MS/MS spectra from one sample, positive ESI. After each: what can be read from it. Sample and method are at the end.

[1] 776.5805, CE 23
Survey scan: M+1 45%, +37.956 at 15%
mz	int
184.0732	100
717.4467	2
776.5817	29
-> The ion is C42H83NO9P+. Likely class: Glycerophospholipids. RT 406 s.
Peaks: 776.5817 precursor | 184.0732 C5H15NO4P+

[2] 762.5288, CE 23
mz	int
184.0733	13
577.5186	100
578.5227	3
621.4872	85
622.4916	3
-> Ion C40H77NO10P+, likely [M+H]+ of C40H76NO10P; structure open. Likely class: Glycerophospholipids. RT 406 s.
Peaks: 621.4872 C37H68NO4P+• | 577.5186 C37H69O4+ | 184.0733 C5H15NO4P+

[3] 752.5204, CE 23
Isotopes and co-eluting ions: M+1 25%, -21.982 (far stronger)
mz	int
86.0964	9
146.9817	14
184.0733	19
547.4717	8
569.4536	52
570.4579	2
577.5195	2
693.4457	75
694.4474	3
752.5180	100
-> Ion C40H76NNaO8P+, likely [M+Na]+ of C40H76NO8P; structure open. Likely class: Glycerophospholipids. RT 408 s.
Peaks: 752.5180 precursor | 693.4457 C37H67NaO8P+ | 547.4717 C35H63O4+ | 146.9817 C2H5NaO4P+ | 86.0964 C5H12N+

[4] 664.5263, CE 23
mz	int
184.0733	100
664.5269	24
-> [M+H]+ of PC O-28:0, C36H74NO7P (rule-based lipid annotation). RT 408 s.
Peaks: 664.5269 precursor | 184.0733 C5H15NO4P+

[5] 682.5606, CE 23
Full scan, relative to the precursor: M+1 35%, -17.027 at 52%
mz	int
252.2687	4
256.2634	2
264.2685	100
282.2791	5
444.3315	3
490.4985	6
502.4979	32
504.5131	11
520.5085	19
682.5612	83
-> The ion is C40H76NO7+. Likely class: Sphingolipids. RT 409 s.
Peaks: 682.5612 precursor | 520.5085 C34H66NO2+ | 504.5131 C34H66NO+ | 502.4979 C34H64NO+ | 490.4985 C33H64NO+ | 282.2791 C18H36NO+ | 264.2685 C18H34N+ | 252.2687 C17H34N+

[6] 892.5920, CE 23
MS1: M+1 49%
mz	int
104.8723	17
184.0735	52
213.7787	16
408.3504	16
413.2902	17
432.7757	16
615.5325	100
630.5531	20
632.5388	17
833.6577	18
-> Formula only (level 4): ion C46H87NO13P+; adduct uncertain. RT 410 s.
Peaks: 413.2902 C23H41O6+ | 184.0735 C5H15NO4P+

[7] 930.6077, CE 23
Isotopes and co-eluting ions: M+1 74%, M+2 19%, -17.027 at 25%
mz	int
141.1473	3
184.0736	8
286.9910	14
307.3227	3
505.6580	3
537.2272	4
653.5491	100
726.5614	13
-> Lipid: PI 40:5 (C49H85O13P, [M+NH4]+). Only the total of carbons and double bonds is known. RT 410 s.
Peaks: 286.9910 C9H5NO10+•

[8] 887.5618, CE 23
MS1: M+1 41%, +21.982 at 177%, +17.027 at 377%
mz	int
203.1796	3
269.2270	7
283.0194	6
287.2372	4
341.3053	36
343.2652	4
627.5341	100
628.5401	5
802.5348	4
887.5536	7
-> Ion C47H84O13P+, likely [M+H]+ of C47H83O13P; structure open. Likely class: Glycerophospholipids. RT 412 s.
Peaks: 887.5536 precursor | 627.5341 C41H71O4+ | 341.3053 C21H41O3+ | 269.2270 C20H29+

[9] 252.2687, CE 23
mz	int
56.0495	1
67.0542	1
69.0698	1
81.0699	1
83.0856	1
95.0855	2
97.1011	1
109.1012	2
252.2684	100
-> The ion is C17H34N+. RT 412 s.
Peaks: 252.2684 precursor | 109.1012 C8H13+ | 97.1011 C7H13+ | 95.0855 C7H11+ | 83.0856 C6H11+ | 81.0699 C6H9+ | 69.0698 C5H9+ | 67.0542 C5H7+ | 56.0495 C3H6N+

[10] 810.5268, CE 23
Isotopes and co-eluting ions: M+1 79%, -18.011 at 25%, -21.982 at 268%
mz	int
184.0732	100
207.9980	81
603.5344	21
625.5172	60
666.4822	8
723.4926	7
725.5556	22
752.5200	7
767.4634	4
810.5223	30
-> The ion is C42H78NNaO10P+. Likely class: Glycerophospholipids. Another ion of the same compound would help confirm this. RT 413 s.
Peaks: 810.5223 precursor | 723.4926 C39H73NaO8P+ | 666.4822 C36H70NNaO6P+ | 603.5344 C39H71O4+ | 207.9980 C3H8NNaO6P+

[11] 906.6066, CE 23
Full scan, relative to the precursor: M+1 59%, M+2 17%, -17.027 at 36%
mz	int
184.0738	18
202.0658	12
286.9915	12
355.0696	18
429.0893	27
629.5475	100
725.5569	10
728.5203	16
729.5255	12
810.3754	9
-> PI 38:3, C47H85O13P, [M+NH4]+; phosphatidylinositol by its class-specific fragments. RT 413 s.
Peaks: 729.5255 C37H78O11P+ | 728.5203 C40H75NO8P+ | 725.5569 C42H77O9+ | 286.9915 C9H5NO10+• | 202.0658 C15H8N+

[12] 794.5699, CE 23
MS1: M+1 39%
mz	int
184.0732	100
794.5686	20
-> Ion C45H81NO8P+, likely [M+H]+ of C45H80NO8P; structure open. Likely class: Glycerophospholipids. RT 419 s.
Peaks: 794.5686 precursor | 184.0732 C5H15NO4P+

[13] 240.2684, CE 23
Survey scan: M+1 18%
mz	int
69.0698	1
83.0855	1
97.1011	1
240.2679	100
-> The ion is C16H34N+. RT 422 s.
Peaks: 240.2679 precursor | 97.1011 C7H13+ | 83.0855 C6H11+ | 69.0698 C5H9+

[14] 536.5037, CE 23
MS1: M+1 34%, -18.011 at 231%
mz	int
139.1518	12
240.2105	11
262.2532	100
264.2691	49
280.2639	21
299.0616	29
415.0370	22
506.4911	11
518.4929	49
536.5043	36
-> Ion C34H66NO3+, likely [M+H]+ of C34H65NO3; structure open. Likely class: Sphingolipids. RT 424 s.
Peaks: 536.5043 precursor | 518.4929 C34H64NO2+ | 280.2639 C18H34NO+ | 264.2691 C18H34N+ | 262.2532 C18H32N+

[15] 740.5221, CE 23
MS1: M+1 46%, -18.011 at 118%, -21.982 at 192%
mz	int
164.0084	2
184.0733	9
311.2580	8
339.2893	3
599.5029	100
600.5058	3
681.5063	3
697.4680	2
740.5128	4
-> The ion is C41H75NO8P+. Likely class: Glycerophospholipids. RT 425 s.
Peaks: 599.5029 C39H67O4+ | 311.2580 C19H35O3+ | 184.0733 C5H15NO4P+

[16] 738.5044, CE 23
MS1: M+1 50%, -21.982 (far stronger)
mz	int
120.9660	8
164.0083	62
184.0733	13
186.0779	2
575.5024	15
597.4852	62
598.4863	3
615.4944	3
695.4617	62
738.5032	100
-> The ion is C39H74NNaO8P+. Likely class: Glycerophospholipids. RT 426 s.
Peaks: 738.5032 precursor | 695.4617 C37H69NaO8P+ | 615.4944 C37H68NaO5+ | 164.0083 C2H8NNaO4P+

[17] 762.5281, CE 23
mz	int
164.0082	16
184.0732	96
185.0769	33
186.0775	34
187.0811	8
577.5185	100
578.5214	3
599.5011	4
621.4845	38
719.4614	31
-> Lipid PS 34:1 (C40H76NO10P, [M+H]+); chains and positions are not fixed. RT 431 s.
Peaks: 621.4845 C34H70O7P+ | 577.5185 C37H69O4+ | 184.0732 C5H15NO4P+

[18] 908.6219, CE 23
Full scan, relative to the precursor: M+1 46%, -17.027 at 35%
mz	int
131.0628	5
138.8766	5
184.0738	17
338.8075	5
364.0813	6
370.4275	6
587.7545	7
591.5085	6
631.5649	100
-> Lipid: PI 38:2 (C47H87O13P, [M+NH4]+). Only the total of carbons and double bonds is known. RT 431 s.
Peaks: 631.5649 C41H75O4+

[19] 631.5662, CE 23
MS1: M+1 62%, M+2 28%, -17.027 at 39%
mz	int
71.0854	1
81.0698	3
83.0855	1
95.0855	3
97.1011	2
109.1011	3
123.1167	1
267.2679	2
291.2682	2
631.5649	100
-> The ion is C41H75O4+. Likely class: Glycerolipids. Co-elutes with scan 18, which gives this ion as a fragment: possibly formed in the source. RT 433 s.
Peaks: 631.5649 precursor | 291.2682 C20H35O+ | 267.2679 C18H35O+ | 123.1167 C9H15+ | 109.1011 C8H13+ | 97.1011 C7H13+ | 95.0855 C7H11+ | 83.0855 C6H11+ | 81.0698 C6H9+ | 71.0854 C5H11+

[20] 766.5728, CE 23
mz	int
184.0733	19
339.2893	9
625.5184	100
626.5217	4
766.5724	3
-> The ion is C44H81NO7P+. Likely class: Glycerophospholipids. RT 433 s.
Peaks: 766.5724 precursor | 625.5184 C41H69O4+ | 339.2893 C21H39O3+ | 184.0733 C5H15NO4P+

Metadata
Organism: Homo sapiens
Acquired on: Thermo Orbitrap Exploris 240
Sample: material: cultured fibroblast cells; strain: HFF-hTERT fibroblasts; time: 24 hours post infection; treatment: mock infection; chromatography: Reversed phase; Phenomenex Kinetex C18 (100 x 2.1mm,2.6um)
Data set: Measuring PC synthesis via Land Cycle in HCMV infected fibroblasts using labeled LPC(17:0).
